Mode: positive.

{"spectrum": "F1", "precursorMz": 125.1072, "precursorCharge": "1+", "peak_list": [[125.108,1.00,"C7H13N2+ (precursor)"],[110.084,0.18],[109.076,0.16,"C6H9N2+ loss of CH4"],[69.045,0.14,"C3H5N2+ loss of C4H8"],[57.070,0.05,"C4H9+ loss of C3H4N2"],[95.060,0.04,"C5H7N2+ loss of C2H6"],[82.050,0.01],[97.076,0.01,"C5H9N2+ loss of C2H4"],[81.070,0.01,"C6H9+ loss of CH4N2"],[96.068,0.01],[108.081,0.01,"C7H10N+ loss of NH3"],[81.047,0.01],[83.061,0.01,"C4H7N2+ loss of C3H6"],[80.050,0.01],[79.054,0.01],[82.053,0.01]]}
Annotation: The ion is C7H13N2+. Confidence 1.00. RT 3.7 min. Energy setting: 35.

{"spectrum": "F2", "precursorMz": 98.0712, "precursorCharge": "1+", "peak_list": [[81.045,1.00,"C4H5N2+ loss of NH3"],[98.071,0.95,"C4H8N3+ (precursor)"],[54.034,0.64,"C3H4N+ loss of CH4N2"],[57.045,0.29,"C2H5N2+ loss of C2H3N"],[81.070,0.04],[71.060,0.03],[70.065,0.02]]}
Annotation: C4H8N3+; most likely C4H7N3 as [M+H]+. No structure assigned. Confidence 0.83. RT 3.7 min. Energy setting: 35.

{"spectrum": "F3", "precursorMz": 115.0865, "precursorCharge": "1+", "peak_list": [[115.087,1.00,"C5H11N2O+ (precursor)"],[87.092,0.23,"C4H11N2+ loss of CO"],[98.060,0.18,"C5H8NO+ loss of NH3"],[97.076,0.14,"C5H9N2+ loss of H2O"],[80.049,0.12,"C5H6N+ loss of H2O + NH3"],[70.065,0.10,"C4H8N+ loss of CH3NO"],[82.053,0.07],[74.097,0.05],[58.065,0.04,"C3H8N+ loss of C2H3NO"],[55.054,0.04,"C4H7+ loss of CH4N2O"],[53.039,0.03,"C4H5+ loss of CH6N2O"],[97.065,0.02],[73.040,0.02,"C2H5N2O+ loss of C3H6"],[86.060,0.02,"C4H8NO+ loss of CH3N"],[74.047,0.02],[56.050,0.02,"C3H6N+ loss of C2H5NO"],[75.044,0.01],[59.060,0.01,"C2H7N2+ loss of C3H4O"],[70.029,0.01,"C3H4NO+ loss of C2H7N"],[68.050,0.01,"C4H6N+ loss of CH5NO"],[85.076,0.01,"C4H9N2+ loss of CH2O"],[53.076,0.01]]}
Annotation: The ion is C5H11N2O+. Confidence 1.00. RT 3.8 min. Energy setting: 35.

{"spectrum": "F4", "precursorMz": 122.0964, "precursorCharge": "1+", "peak_list": [[122.097,1.00,"C8H12N+ (precursor)"],[79.054,0.06,"C6H7+ loss of C2H5N"],[107.073,0.04,"C7H9N+•"],[106.065,0.02,"C7H8N+ loss of CH4"],[81.070,0.02,"C6H9+ loss of C2H3N"],[53.039,0.01,"C4H5+ loss of C4H7N"],[95.049,0.01]]}
Annotation: The ion is C8H12N+. Class: Pyridines and derivatives. Confidence 1.00. RT 3.8 min. Energy setting: 35.

{"spectrum": "F5", "precursorMz": 88.0756, "precursorCharge": "1+", "peak_list": [[88.076,1.00,"C4H10NO+ (precursor)"],[70.065,0.24,"C4H8N+ loss of H2O"],[59.049,0.16,"C3H7O+ loss of CH3N"],[53.941,0.07]]}
Annotation: The ion is C4H10NO+. Confidence 0.99. RT 3.8 min. Energy setting: 35.
Structure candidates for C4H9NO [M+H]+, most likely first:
- 2-aminobut-3-en-2-ol, C=CC(C)(N)O: 0.27
- 2-(1-Aziridinyl)ethanol, OCCN1CC1: 0.08
- 1,2-dimethylaziridin-2-ol, CN1CC1(C)O: 0.07
- not listed: 0.58

{"spectrum": "F6", "precursorMz": 264.1595, "precursorCharge": "1+", "peak_list": [[149.096,1.00,"C10H13O+"],[264.160,0.63,"C15H22NO3+ (precursor)"],[88.076,0.24,"C4H10NO+"],[128.107,0.21,"C7H14NO+"],[121.065,0.16,"C8H9O+"],[177.092,0.05],[109.065,0.03],[70.065,0.02]]}
Annotation: The ion is C15H22NO3+. Class: Organooxygen compounds. Confidence 1.00. RT 3.8 min. Energy setting: 35.

{"spectrum": "F7", "precursorMz": 247.0939, "precursorCharge": "1+", "peak_list": [[136.062,1.00,"C5H6N5+"],[247.094,0.20,"C10H11N6O2+ (precursor)"]]}
Annotation: The ion is C10H11N6O2+. Confidence 0.95. RT 3.8 min. Energy setting: 35.
Structure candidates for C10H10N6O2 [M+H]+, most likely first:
- Nc1ncnc2c1ncn2C1CCC(=O)NC1=O (in silico): 0.09
- O=C1CCC(C(=O)Nc2ncnc3nc[nH]c23)N1 (in silico): 0.06
- not listed: 0.85

{"spectrum": "F8", "precursorMz": 186.2217, "precursorCharge": "1+", "peak_list": [[186.222,1.00,"C12H28N+ (precursor)"],[130.159,0.21,"C8H20N+ (piece *N(CCCC)CCCC)"],[57.070,0.08,"C4H9+ (piece *CCCC)"],[74.096,0.05,"C4H12N+"],[128.143,0.02,"C8H18N+ (piece *N(CCCC)CCCC)"],[86.096,0.01,"C5H12N+"]]}
Annotation: Neutral formula C12H27N ([M+H]+); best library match Tributylamine, SMILES CCCCN(CCCC)CCCC. RT 3.7 min. Energy setting: 35.

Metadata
Organism: Homo sapiens
MS platform: Thermo Orbitrap Fusion Lumos Tribrid
This injection: method: HILIC positive mode; material: pre-infusion CD19 CAR-T cells; clinical group: leukemia; outcome: Long term responders; sample source: CAR-T cells
Dataset: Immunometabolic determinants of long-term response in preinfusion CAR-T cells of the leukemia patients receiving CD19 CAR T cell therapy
